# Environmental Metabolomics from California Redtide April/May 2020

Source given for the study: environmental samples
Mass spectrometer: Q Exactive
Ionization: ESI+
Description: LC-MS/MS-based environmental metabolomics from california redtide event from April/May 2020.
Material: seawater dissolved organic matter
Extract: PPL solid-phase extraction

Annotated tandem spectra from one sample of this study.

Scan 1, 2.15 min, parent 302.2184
84.0450:39 84.0813:94[C5H10N+] 86.0970:999[C5H12N+] 116.0709:43[C5H10NO2+] 129.1024:79[C6H13N2O+] 130.0863:93[C6H12NO2+] 156.1131:85[C7H14N3O+] 172.1079:139[C7H14N3O2+] 185.1648:610[C10H21N2O+] 189.1210:25 203.1390:63[C9H19N2O3+] 213.1596:210[C11H21N2O2+] 285.1922:25 302.2186:369[C13H28N5O3+ (precursor)]
Interpretation: C13H28N5O3+; most likely C13H27N5O3 as [M+H]+. No structure assigned. Class: Carboxylic acids and derivatives. Confidence 0.91.

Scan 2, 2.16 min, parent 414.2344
86.0970:38 115.0868:119[C5H11N2O+] 116.0708:34 129.1022:45[C6H13N2O+] 141.1022:206[C7H13N2O+] 143.0815:178[C6H11N2O2+] 155.0816:34 169.0971:287[C8H13N2O2+] 175.1079:39 187.1077:38 201.1233:999[C9H17N2O3+] 214.1185:35 240.1342:58[C11H18N3O3+] 272.1603:237[C12H22N3O4+]
Interpretation: Best ion formula, uncertain: C18H32N5O6+. This ion alone may not settle the call. Confidence 0.64.

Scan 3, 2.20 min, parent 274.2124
84.0450:47[C4H6NO+] 84.0813:999[C5H10N+] 86.0970:337[C5H12N+] 129.1023:640[C6H13N2O+] 143.1178:72[C7H15N2O+] 144.0655:103[C6H10NO3+] 144.1018:103[C7H14NO2+] 157.0972:62 157.1335:88[C8H17N2O+] 161.0920:144[C6H13N2O3+] 161.1283:100[C7H17N2O2+] 185.1283:43 257.1857:133[C13H25N2O3+] 274.2117:285[C13H28N3O3+ (precursor)]
Interpretation: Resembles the [M+H]+ spectrum of H-Lys-Leu-OH (CC(C)CC(NC(=O)C(N)CCCCN)C(=O)O, m/z 260.1969); the precursor differs by +CH2. Ion C13H28N3O3+, neutral C13H27N3O3. Reads as one more CH2 (methylated form or homolog). The formula is firmer than the structure.

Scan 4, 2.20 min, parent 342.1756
75.0447:161[C3H7O2+] 83.0497:913[C5H7O+] 85.0289:226[C4H5O2+] 87.0446:999[C4H7O2+] 97.0288:250[C5H5O2+] 99.0445:484[C5H7O2+] 111.0443:334[C6H7O2+] 115.0392:200[C5H7O3+] 115.0756:840[C6H11O2+] 125.0598:353[C7H9O2+] 129.0547:290[C6H9O3+] 143.0703:381[C7H11O3+] 161.0807:299[C7H13O4+] 243.0863:216[C11H15O6+]
Interpretation: Composition C13H28NO9+; not identified further. Confidence 0.98.

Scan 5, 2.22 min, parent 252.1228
84.0449:30 84.0813:81[C5H10N+] 86.0969:198[C5H12N+] 110.0715:33 120.0810:81[C8H10N+] 129.1023:70 130.0863:32 132.0807:29 146.0600:24 147.0635:60 160.0756:82[C10H10NO+] 192.1017:999[C11H14NO2+] 234.1116:32 252.1226:812[C13H18NO4+ (precursor)]
Interpretation: C13H18NO4+; most likely C13H17NO4 as [M+H]+. No structure assigned. Confidence 0.95.

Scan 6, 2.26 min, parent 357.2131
84.0814:303[C5H10N+] 86.0970:849[C5H12N+] 116.0709:483[C5H10NO2+] 129.1024:860[C6H13N2O+] 130.0864:242[C6H12NO2+] 141.1022:988[C7H13N2O+] 169.0972:999[C8H13N2O2+] 169.1335:399[C9H17N2O+] 187.1077:364[C8H15N2O3+] 197.1284:317[C10H17N2O2+] 242.1494:309[C11H20N3O3+] 258.1447:426[C11H20N3O4+] 286.1759:355[C13H24N3O4+] 357.2118:449[C16H29N4O5+ (precursor)]
Interpretation: C16H29N4O5+; most likely C16H28N4O5 as [M+H]+. No structure assigned. Class: Polypeptides. Confidence 0.93.

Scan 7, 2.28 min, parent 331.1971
84.0450:158[C4H6NO+] 84.0814:298[C5H10N+] 86.0970:999[C5H12N+] 89.0715:190[C3H9N2O+] 129.1024:605[C6H13N2O+] 132.1020:187[C6H14NO2+] 143.1178:196[C7H15N2O+] 147.0764:319[C5H11N2O3+] 157.1336:247[C8H17N2O+] 161.0921:157[C6H13N2O3+] 183.0765:187[C8H11N2O3+] 186.1237:307[C8H16N3O2+] 200.1029:223[C8H14N3O3+] 259.1288:243[C11H19N2O5+]
Interpretation: C14H27N4O5+; most likely C14H26N4O5 as [M+H]+. No structure assigned. Confidence 0.93.

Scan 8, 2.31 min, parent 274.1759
84.0449:137[C4H6NO+] 84.0813:999[C5H10N+] 86.0970:998[C5H12N+] 115.0868:317[C5H11N2O+] 129.1023:826[C6H13N2O+] 132.1019:180[C6H14NO2+] 143.0815:194[C6H11N2O2+] 144.0655:489[C6H10NO3+] 144.1019:172 157.1335:259 161.0920:556[C6H13N2O3+] 161.1283:175 257.1854:111 274.1779:165[C12H24N3O4+ (precursor)]
Interpretation: Level 3: related to the [M+H]+ ion of H-Lys-Leu-OH, CC(C)CC(NC(=O)C(N)CCCCN)C(=O)O, with +O -H2 (+13.9793 Da). Formula C12H23N3O4, [M+H]+. The link is tentative.
